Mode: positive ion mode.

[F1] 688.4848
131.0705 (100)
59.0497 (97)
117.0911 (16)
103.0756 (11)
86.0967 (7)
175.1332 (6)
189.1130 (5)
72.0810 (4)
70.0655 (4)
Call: Ion C33H70NO13+, likely [M+NH4]+ of C33H66O13; structure open. Estimated probability 0.96. Eluted at 5.5 min.
Peak assignments: 189.1130: C9H17O4+ | 175.1332: C9H19O3+ | 131.0705: C6H11O3+ | 117.0911: C6H13O2+ | 103.0756: C5H11O2+ | 59.0497: C3H7O+
Candidates for C33H66O13 [M+NH4]+, with the chance of each: CC(O)COC(C)COC(C)COC(C)COC(C)COC(C)COC(C)COC(C)COC(C)COC(C)COC(C)C(=O)O (in silico), p=10% | CC(O)COC(C)COC(C)COC(C)COC(C)COC(C)COC(C)COC(C)COC(C)COC(C)COCCC(=O)O, p=8% | not listed, p=82%

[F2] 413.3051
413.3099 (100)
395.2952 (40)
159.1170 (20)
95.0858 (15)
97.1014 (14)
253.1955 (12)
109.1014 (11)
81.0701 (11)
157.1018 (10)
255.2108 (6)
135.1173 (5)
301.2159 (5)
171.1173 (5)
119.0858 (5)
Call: No annotation. Eluted at 5.0 min.

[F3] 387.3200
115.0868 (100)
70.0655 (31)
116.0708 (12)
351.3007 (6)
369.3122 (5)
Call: Level 3: C21H42N2O4 | [M+H]+ | 3-hydroxyhexadecanoyl ornithine or isomer | CCCCCCCCCCCCCC(O)CC(=O)NC(CCCN)C(=O)O The spectrum does not separate it from (3-hydroxypentadecanoyl)lysine. Eluted at 5.3 min.
Peak assignments: 369.3122: C21H41N2O3+ loss of H2O | 351.3007: C21H39N2O2+ loss of 2 H2O | 116.0708: C5H10NO2+ | 115.0868: C5H11N2O+ | 70.0655: C4H8N+

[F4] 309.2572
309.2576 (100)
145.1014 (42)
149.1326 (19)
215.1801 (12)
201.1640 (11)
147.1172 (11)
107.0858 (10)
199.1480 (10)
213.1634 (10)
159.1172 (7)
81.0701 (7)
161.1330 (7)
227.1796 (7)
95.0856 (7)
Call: The ion is C23H33+. Possibly formed in the source. Estimated probability 0.96. Eluted at 5.7 min.
Peak assignments: 309.2576: C23H33+ (precursor) | 227.1796: C17H23+ loss of C6H10 | 215.1801: C16H23+ loss of C7H10 | 213.1634: C16H21+ loss of C7H12 | 201.1640: C15H21+ | 199.1480: C15H19+ | 161.1330: C12H17+ | 159.1172: C12H15+ | 149.1326: C11H17+ | 147.1172: C11H15+ | 145.1014: C11H13+ | 107.0858: C8H11+ | 95.0856: C7H11+ | 81.0701: C6H9+

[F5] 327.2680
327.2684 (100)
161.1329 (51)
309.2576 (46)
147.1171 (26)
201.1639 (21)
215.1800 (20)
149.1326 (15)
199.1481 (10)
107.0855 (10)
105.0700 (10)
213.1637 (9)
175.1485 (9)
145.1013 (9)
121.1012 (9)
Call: The ion is C23H35O+. Estimated probability 1.00. Eluted at 5.2 min.
Peak assignments: 327.2684: C23H35O+ (precursor) | 309.2576: C23H33+ loss of H2O | 215.1800: C16H23+ | 213.1637: C16H21+ | 201.1639: C15H21+ | 199.1481: C15H19+ | 175.1485: C13H19+ | 161.1329: C12H17+ | 149.1326: C11H17+ | 147.1171: C11H15+ | 145.1013: C11H13+ | 121.1012: C9H13+ | 107.0855: C8H11+ | 105.0700: C8H9+
Candidates for C23H34O [M+H]+, with the chance of each: C=C1C=CCC23CCC4C(CCC5CC(O)CCC54C)C2CCC13, p=7% | C#CC(C)C1CCC2C3CC=C4CC(O)CCC4(C)C3CCC12C, p=6% | CC1CC(O)CC2CCC3=C4CCC5CCCCC5C4=CCC3C12, p=3% | not listed, p=84%

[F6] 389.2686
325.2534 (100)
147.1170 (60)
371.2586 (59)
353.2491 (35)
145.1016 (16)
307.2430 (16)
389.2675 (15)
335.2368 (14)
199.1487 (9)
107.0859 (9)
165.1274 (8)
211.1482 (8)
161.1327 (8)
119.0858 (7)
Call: The ion is C24H37O4+. Estimated probability 1.00. Eluted at 5.5 min.
Peak assignments: 389.2675: C24H37O4+ (precursor) | 371.2586: C24H35O3+ loss of H2O | 353.2491: C24H33O2+ loss of 2 H2O | 335.2368: C24H31O+ loss of 3 H2O | 325.2534: C23H33O+ loss of CH2O2 + H2O | 307.2430: C23H31+ loss of CH6O4 | 211.1482: C16H19+ | 199.1487: C15H19+ | 165.1274: C11H17O+ | 161.1327: C12H17+ | 147.1170: C11H15+ | 145.1016: C11H13+ | 119.0858: C9H11+ | 107.0859: C8H11+

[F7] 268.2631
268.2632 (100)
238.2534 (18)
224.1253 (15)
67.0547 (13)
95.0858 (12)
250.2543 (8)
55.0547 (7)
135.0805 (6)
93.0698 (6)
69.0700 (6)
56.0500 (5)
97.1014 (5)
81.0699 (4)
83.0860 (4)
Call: The ion is C17H34NO+. Estimated probability 1.00. Eluted at 5.5 min.
Peak assignments: 268.2632: C17H34NO+ (precursor) | 250.2543: C17H32N+ loss of H2O | 238.2534: C16H32N+ loss of CH2O | 97.1014: C7H13+ | 95.0858: C7H11+ | 93.0698: C7H9+ | 83.0860: C6H11+ | 81.0699: C6H9+ | 69.0700: C5H9+ | 67.0547: C5H7+ | 56.0500: C3H6N+ | 55.0547: C4H7+

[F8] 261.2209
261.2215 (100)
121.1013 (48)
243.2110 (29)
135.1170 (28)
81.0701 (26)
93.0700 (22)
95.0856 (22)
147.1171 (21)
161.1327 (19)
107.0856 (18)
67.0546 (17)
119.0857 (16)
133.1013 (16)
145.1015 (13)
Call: The ion is C18H29O+. Estimated probability 1.00. Eluted at 5.3 min.
Peak assignments: 261.2215: C18H29O+ (precursor) | 243.2110: C18H27+ loss of H2O | 161.1327: C12H17+ | 147.1171: C11H15+ | 145.1015: C11H13+ | 135.1170: C10H15+ | 133.1013: C10H13+ | 121.1013: C9H13+ | 119.0857: C9H11+ | 107.0856: C8H11+ | 95.0856: C7H11+ | 93.0700: C7H9+ | 81.0701: C6H9+ | 67.0546: C5H7+

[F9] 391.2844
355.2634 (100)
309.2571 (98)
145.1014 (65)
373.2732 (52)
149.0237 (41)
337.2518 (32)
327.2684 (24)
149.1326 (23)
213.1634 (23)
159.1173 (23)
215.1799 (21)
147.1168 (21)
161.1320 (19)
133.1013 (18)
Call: [M+H]+ of 12-Ketolithocholic acid (C24H38O4); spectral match. CC(CCC(=O)O)C1CCC2C3CCC4CC(O)CCC4(C)C3CC(=O)C12C. Eluted at 5.5 min.
Peak assignments: 373.2732: C24H37O3+ loss of H2O | 355.2634: C24H35O2+ loss of 2 H2O | 337.2518: C24H33O+ loss of 3 H2O | 327.2684: C23H35O+ loss of CH2O2 + H2O | 309.2571: C23H33+ loss of CH6O4 | 215.1799: C16H23+ | 213.1634: C16H21+ | 161.1320: C12H17+ | 159.1173: C12H15+ | 149.1326: C11H17+ | 147.1168: C11H15+ | 145.1014: C11H13+ | 133.1013: C10H13+

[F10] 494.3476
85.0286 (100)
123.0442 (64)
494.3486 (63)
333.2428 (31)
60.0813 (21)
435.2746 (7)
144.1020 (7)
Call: CAR 21:4;O2, C28H47NO6, [M+H]+; acylcarnitine by its class-specific fragments. The places of the oxygens and of any double bond are not determined. Eluted at 5.1 min.
Peak assignments: 494.3486: C28H48NO6+ (precursor) | 435.2746: C25H39O6+ loss of C3H9N | 333.2428: C21H33O3+ | 144.1020: C7H14NO2+ | 123.0442: C7H7O2+ | 85.0286: C4H5O2+ | 60.0813: C3H10N+

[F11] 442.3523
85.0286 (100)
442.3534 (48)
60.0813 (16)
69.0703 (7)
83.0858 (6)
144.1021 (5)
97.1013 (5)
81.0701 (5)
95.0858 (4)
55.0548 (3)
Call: [M+H]+ of CAR 18:1;O, C25H47NO5 (rule-based lipid annotation). Eluted at 5.2 min.
Peak assignments: 442.3534: C25H48NO5+ (precursor) | 144.1021: C7H14NO2+ | 97.1013: C7H13+ | 85.0286: C4H5O2+ | 83.0858: C6H11+ | 81.0701: C6H9+ | 69.0703: C5H9+ | 60.0813: C3H10N+

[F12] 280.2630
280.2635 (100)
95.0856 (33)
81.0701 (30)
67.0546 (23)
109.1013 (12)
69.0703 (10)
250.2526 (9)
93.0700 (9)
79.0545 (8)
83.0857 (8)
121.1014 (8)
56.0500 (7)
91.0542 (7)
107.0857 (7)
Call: The ion is C18H34NO+. Estimated probability 0.99. Eluted at 5.4 min.
Peak assignments: 280.2635: C18H34NO+ (precursor) | 250.2526: C17H32N+ loss of CH2O | 121.1014: C9H13+ | 109.1013: C8H13+ | 107.0857: C8H11+ | 95.0856: C7H11+ | 93.0700: C7H9+ | 91.0542: C7H7+ | 83.0857: C6H11+ | 81.0701: C6H9+ | 79.0545: C6H7+ | 69.0703: C5H9+ | 67.0546: C5H7+ | 56.0500: C3H6N+

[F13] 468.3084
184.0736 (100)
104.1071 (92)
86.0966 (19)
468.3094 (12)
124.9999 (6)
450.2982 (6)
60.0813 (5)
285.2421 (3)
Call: Lipid: LPC 14:0 (C22H46NO7P, [M+H]+). Eluted at 5.6 min.
Peak assignments: 468.3094: C22H47NO7P+ (precursor) | 450.2982: C22H45NO6P+ loss of H2O | 184.0736: C5H15NO4P+ | 124.9999: C2H6O4P+ | 104.1071: C5H14NO+ | 86.0966: C5H12N+ | 60.0813: C3H10N+

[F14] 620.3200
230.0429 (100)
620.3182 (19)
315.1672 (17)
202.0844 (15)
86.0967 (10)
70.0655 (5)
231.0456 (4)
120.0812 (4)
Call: No confident match or formula. Eluted at 5.2 min.

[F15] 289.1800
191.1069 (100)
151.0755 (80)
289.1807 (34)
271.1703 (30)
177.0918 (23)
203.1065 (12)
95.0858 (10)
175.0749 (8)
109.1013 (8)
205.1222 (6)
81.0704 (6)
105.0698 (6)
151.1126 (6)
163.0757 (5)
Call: The ion is C18H25O3+. Estimated probability 0.99. Eluted at 5.2 min.
Peak assignments: 289.1807: C18H25O3+ (precursor) | 271.1703: C18H23O2+ loss of H2O | 205.1222: C13H17O2+ loss of C5H8O | 203.1065: C13H15O2+ loss of C5H10O | 191.1069: C12H15O2+ loss of C6H10O | 177.0918: C11H13O2+ | 175.0749: C11H11O2+ | 163.0757: C10H11O2+ | 151.1126: C10H15O+ | 151.0755: C9H11O2+ | 109.1013: C8H13+ | 105.0698: C8H9+ | 95.0858: C7H11+ | 81.0704: C6H9+

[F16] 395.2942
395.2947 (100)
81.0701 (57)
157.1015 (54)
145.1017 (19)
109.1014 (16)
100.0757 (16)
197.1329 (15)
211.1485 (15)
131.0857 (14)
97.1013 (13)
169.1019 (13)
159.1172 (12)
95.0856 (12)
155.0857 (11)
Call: The ion is C27H39O2+. Likely class: Steroids and steroid derivatives. Estimated probability 1.00. Eluted at 5.0 min.
Peak assignments: 395.2947: C27H39O2+ (precursor) | 211.1485: C16H19+ | 197.1329: C15H17+ | 169.1019: C13H13+ | 159.1172: C12H15+ | 157.1015: C12H13+ | 155.0857: C12H11+ | 145.1017: C11H13+ | 131.0857: C10H11+ | 109.1014: C8H13+ | 97.1013: C7H13+ | 95.0856: C7H11+ | 81.0701: C6H9+

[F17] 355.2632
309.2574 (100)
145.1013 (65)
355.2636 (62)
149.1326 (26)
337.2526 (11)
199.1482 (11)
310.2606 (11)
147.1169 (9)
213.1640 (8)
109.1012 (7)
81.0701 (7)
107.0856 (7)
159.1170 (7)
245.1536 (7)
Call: The ion is C24H35O2+. Estimated probability 1.00. Eluted at 5.4 min.
Peak assignments: 355.2636: C24H35O2+ (precursor) | 337.2526: C24H33O+ loss of H2O | 309.2574: C23H33+ loss of CH2O2 | 245.1536: C16H21O2+ | 213.1640: C16H21+ | 199.1482: C15H19+ | 159.1170: C12H15+ | 149.1326: C11H17+ | 147.1169: C11H15+ | 145.1013: C11H13+ | 109.1012: C8H13+ | 107.0856: C8H11+ | 81.0701: C6H9+

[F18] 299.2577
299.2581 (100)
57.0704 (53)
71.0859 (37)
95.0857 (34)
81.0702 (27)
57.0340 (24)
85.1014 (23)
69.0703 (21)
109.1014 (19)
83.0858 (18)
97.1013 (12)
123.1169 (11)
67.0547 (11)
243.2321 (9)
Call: The ion is C18H35O3+. Estimated probability 1.00. Eluted at 5.7 min.
Peak assignments: 299.2581: C18H35O3+ (precursor) | 243.2321: C15H31O2+ loss of C3H4O | 123.1169: C9H15+ | 109.1014: C8H13+ | 97.1013: C7H13+ | 95.0857: C7H11+ | 85.1014: C6H13+ | 83.0858: C6H11+ | 81.0702: C6H9+ | 71.0859: C5H11+ | 69.0703: C5H9+ | 67.0547: C5H7+ | 57.0704: C4H9+ | 57.0340: C3H5O+

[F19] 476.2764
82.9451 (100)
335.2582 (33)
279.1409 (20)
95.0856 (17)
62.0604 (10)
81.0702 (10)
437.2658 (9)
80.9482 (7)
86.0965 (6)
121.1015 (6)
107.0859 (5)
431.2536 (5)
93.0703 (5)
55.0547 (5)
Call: lysophosphatidylethanolamine; LPE 18:3; C23H42NO7P; [M+H]+. Eluted at 5.7 min.
Peak assignments: 437.2658: C21H42O7P+ loss of C2HN | 335.2582: C21H35O3+ | 121.1015: C9H13+ | 107.0859: C8H11+ | 95.0856: C7H11+ | 93.0703: C7H9+ | 81.0702: C6H9+ | 62.0604: C2H8NO+ | 55.0547: C4H7+

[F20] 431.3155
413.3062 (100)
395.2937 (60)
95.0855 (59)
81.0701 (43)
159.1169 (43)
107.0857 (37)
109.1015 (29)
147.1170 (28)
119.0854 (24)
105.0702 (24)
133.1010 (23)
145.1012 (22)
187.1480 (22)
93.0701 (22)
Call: The ion is C27H43O4+. Estimated probability 1.00. Eluted at 5.3 min.
Peak assignments: 413.3062: C27H41O3+ loss of H2O | 395.2937: C27H39O2+ loss of 2 H2O | 187.1480: C14H19+ | 159.1169: C12H15+ | 147.1170: C11H15+ | 145.1012: C11H13+ | 133.1010: C10H13+ | 119.0854: C9H11+ | 109.1015: C8H13+ | 107.0857: C8H11+ | 105.0702: C8H9+ | 95.0855: C7H11+ | 93.0701: C7H9+ | 81.0701: C6H9+

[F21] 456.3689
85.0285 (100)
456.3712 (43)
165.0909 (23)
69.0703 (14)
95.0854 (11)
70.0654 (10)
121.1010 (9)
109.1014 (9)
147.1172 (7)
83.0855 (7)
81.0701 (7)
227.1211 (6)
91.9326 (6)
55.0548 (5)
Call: Level 3: CAR 19:1;O | C26H49NO5 | [M+H]+. Eluted at 5.5 min.
Peak assignments: 456.3712: C26H50NO5+ (precursor) | 165.0909: C10H13O2+ | 147.1172: C11H15+ | 121.1010: C9H13+ | 109.1014: C8H13+ | 95.0854: C7H11+ | 85.0285: C4H5O2+ | 83.0855: C6H11+ | 81.0701: C6H9+ | 70.0654: C4H8N+ | 69.0703: C5H9+ | 55.0548: C4H7+

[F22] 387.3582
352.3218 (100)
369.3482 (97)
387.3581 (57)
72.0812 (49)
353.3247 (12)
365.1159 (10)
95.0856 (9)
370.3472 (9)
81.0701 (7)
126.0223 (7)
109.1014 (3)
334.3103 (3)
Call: Ion C22H47N2O3+, likely [M+H]+ of C22H46N2O3; structure open. Estimated probability 0.99. Eluted at 5.2 min.
Peak assignments: 387.3581: C22H47N2O3+ (precursor) | 369.3482: C22H45N2O2+ loss of H2O | 352.3218: C22H42NO2+ loss of H2O + NH3 | 95.0856: C7H11+ | 81.0701: C6H9+ | 72.0812: C4H10N+
Candidates for C22H46N2O3 [M+H]+, with the chance of each: CCCCCCCCC(O)C(O)CCCCCCCC(=O)NCCCCN (in silico), p=11% | not listed, p=89%

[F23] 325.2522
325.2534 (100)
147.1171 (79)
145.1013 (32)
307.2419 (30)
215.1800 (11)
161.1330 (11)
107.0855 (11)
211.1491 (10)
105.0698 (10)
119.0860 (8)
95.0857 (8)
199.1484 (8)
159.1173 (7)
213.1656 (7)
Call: The ion is C23H33O+. Estimated probability 0.99. Eluted at 5.5 min.
Peak assignments: 325.2534: C23H33O+ (precursor) | 307.2419: C23H31+ loss of H2O | 215.1800: C16H23+ | 211.1491: C16H19+ | 199.1484: C15H19+ | 161.1330: C12H17+ | 159.1173: C12H15+ | 147.1171: C11H15+ | 145.1013: C11H13+ | 119.0860: C9H11+ | 107.0855: C8H11+ | 105.0698: C8H9+ | 95.0857: C7H11+

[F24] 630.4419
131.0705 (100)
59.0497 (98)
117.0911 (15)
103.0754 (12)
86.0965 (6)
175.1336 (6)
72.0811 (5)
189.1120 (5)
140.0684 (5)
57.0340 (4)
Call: Ion C30H64NO12+, likely [M+NH4]+ of C30H60O12; structure open. Estimated probability 0.94. Eluted at 5.2 min.
Peak assignments: 189.1120: C9H17O4+ | 175.1336: C9H19O3+ | 131.0705: C6H11O3+ | 117.0911: C6H13O2+ | 103.0754: C5H11O2+ | 59.0497: C3H7O+ | 57.0340: C3H5O+
Candidates for C30H60O12 [M+NH4]+, with the chance of each: CC(O)COC(C)COC(C)COC(C)COC(C)COC(C)COC(C)COC(C)COC(C)COC(C)C(=O)O (in silico), p=11% | CC(O)COC(C)COC(C)COC(C)COC(C)COC(C)COC(C)COC(C)COC(C)COCCC(=O)O, p=4% | not listed, p=85%

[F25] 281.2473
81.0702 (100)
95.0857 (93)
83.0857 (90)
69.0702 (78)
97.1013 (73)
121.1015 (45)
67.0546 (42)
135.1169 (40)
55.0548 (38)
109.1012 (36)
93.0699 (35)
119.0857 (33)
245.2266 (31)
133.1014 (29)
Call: The ion is C18H33O2+. Estimated probability 1.00. Eluted at 5.1 min.
Peak assignments: 245.2266: C18H29+ loss of 2 H2O | 135.1169: C10H15+ | 133.1014: C10H13+ | 121.1015: C9H13+ | 119.0857: C9H11+ | 109.1012: C8H13+ | 97.1013: C7H13+ | 95.0857: C7H11+ | 93.0699: C7H9+ | 83.0857: C6H11+ | 81.0702: C6H9+ | 69.0702: C5H9+ | 67.0546: C5H7+ | 55.0548: C4H7+

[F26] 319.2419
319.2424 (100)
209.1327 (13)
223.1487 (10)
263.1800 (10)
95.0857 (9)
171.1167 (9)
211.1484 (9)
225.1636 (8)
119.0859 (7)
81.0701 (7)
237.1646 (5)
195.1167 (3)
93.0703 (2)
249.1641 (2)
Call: The ion is C24H31+. Estimated probability 0.90. Eluted at 5.4 min.
Peak assignments: 319.2424: C24H31+ (precursor) | 263.1800: C20H23+ loss of C4H8 | 249.1641: C19H21+ loss of C5H10 | 237.1646: C18H21+ loss of C6H10 | 225.1636: C17H21+ loss of C7H10 | 223.1487: C17H19+ loss of C7H12 | 211.1484: C16H19+ | 209.1327: C16H17+ | 195.1167: C15H15+ | 171.1167: C13H15+ | 119.0859: C9H11+ | 95.0857: C7H11+ | 93.0703: C7H9+ | 81.0701: C6H9+

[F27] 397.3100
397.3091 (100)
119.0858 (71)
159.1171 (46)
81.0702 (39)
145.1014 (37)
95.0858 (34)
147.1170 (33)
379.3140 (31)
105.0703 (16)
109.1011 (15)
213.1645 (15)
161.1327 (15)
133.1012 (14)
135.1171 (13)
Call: The ion is C27H41O2+. Estimated probability 1.00. Eluted at 5.6 min.
Peak assignments: 397.3091: C27H41O2+ (precursor) | 213.1645: C16H21+ | 161.1327: C12H17+ | 159.1171: C12H15+ | 147.1170: C11H15+ | 145.1014: C11H13+ | 135.1171: C10H15+ | 133.1012: C10H13+ | 119.0858: C9H11+ | 109.1011: C8H13+ | 105.0703: C8H9+ | 95.0858: C7H11+ | 81.0702: C6H9+

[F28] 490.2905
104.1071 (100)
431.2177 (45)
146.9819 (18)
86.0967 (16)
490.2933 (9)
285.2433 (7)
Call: Lipid LPC 14:0 (C22H46NO7P, [M+Na]+), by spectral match. Eluted at 5.6 min.
Peak assignments: 490.2933: C22H46NNaO7P+ (precursor) | 431.2177: C19H37NaO7P+ loss of C3H9N | 285.2433: C17H33O3+ | 146.9819: C2H5NaO4P+ | 104.1071: C5H14NO+ | 86.0967: C5H12N+

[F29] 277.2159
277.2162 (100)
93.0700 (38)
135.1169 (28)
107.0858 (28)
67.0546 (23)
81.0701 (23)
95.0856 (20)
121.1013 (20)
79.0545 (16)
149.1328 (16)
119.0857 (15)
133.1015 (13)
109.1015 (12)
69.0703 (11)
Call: The ion is C18H29O2+. Estimated probability 1.00. Eluted at 5.3 min.
Peak assignments: 277.2162: C18H29O2+ (precursor) | 149.1328: C11H17+ | 135.1169: C10H15+ | 133.1015: C10H13+ | 121.1013: C9H13+ | 119.0857: C9H11+ | 109.1015: C8H13+ | 107.0858: C8H11+ | 95.0856: C7H11+ | 93.0700: C7H9+ | 81.0701: C6H9+ | 79.0545: C6H7+ | 69.0703: C5H9+ | 67.0546: C5H7+

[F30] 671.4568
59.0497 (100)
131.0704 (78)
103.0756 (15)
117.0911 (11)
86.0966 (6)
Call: The ion is C33H67O13+. This ion alone may not settle the call. Estimated probability 0.92. Eluted at 5.6 min.
Peak assignments: 131.0704: C6H11O3+ | 117.0911: C6H13O2+ | 103.0756: C5H11O2+ | 59.0497: C3H7O+

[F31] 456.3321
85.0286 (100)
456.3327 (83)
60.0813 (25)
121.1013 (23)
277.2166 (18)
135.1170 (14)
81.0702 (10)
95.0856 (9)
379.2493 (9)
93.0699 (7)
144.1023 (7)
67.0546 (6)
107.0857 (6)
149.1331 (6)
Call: Lipid: CAR 18:2;O2 (C25H45NO6, [M+H]+). Only the carbons, unsaturation and extra oxygens of the chain are known. Eluted at 5.1 min.
Peak assignments: 456.3327: C25H46NO6+ (precursor) | 379.2493: C22H35O5+ loss of C3H11NO | 277.2166: C18H29O2+ | 149.1331: C11H17+ | 144.1023: C7H14NO2+ | 135.1170: C10H15+ | 121.1013: C9H13+ | 107.0857: C8H11+ | 95.0856: C7H11+ | 93.0699: C7H9+ | 85.0286: C4H5O2+ | 81.0702: C6H9+ | 67.0546: C5H7+ | 60.0813: C3H10N+

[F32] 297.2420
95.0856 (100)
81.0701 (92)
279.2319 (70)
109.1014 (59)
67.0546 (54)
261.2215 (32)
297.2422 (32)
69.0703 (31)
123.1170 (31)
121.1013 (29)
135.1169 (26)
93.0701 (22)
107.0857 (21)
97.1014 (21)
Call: The ion is C18H33O3+. Estimated probability 1.00. Eluted at 5.3 min.
Peak assignments: 297.2422: C18H33O3+ (precursor) | 279.2319: C18H31O2+ loss of H2O | 261.2215: C18H29O+ loss of 2 H2O | 135.1169: C10H15+ | 123.1170: C9H15+ | 121.1013: C9H13+ | 109.1014: C8H13+ | 107.0857: C8H11+ | 97.1014: C7H13+ | 95.0856: C7H11+ | 93.0701: C7H9+ | 81.0701: C6H9+ | 69.0703: C5H9+ | 67.0546: C5H7+

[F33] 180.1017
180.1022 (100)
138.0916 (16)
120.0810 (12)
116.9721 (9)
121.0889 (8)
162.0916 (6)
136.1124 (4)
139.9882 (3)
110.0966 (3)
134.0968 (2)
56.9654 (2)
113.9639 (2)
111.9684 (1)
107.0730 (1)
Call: The ion is C10H14NO2+. Estimated probability 0.99. Eluted at 5.1 min.
Peak assignments: 180.1022: C10H14NO2+ (precursor) | 162.0916: C10H12NO+ loss of H2O | 138.0916: C8H12NO+ loss of C2H2O | 136.1124: C9H14N+ loss of CO2 | 134.0968: C9H12N+ loss of CH2O2 | 121.0889: C8H11N+• | 120.0810: C8H10N+ loss of C2H4O2 | 110.0966: C7H12N+ loss of C3H2O2

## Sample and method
Organism or sample type: Mus musculus
Acquired on: Q Exactive
This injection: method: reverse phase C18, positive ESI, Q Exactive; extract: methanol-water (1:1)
Title: ABX 3D Mouse Plates 1-16
Tags: 3DMouse
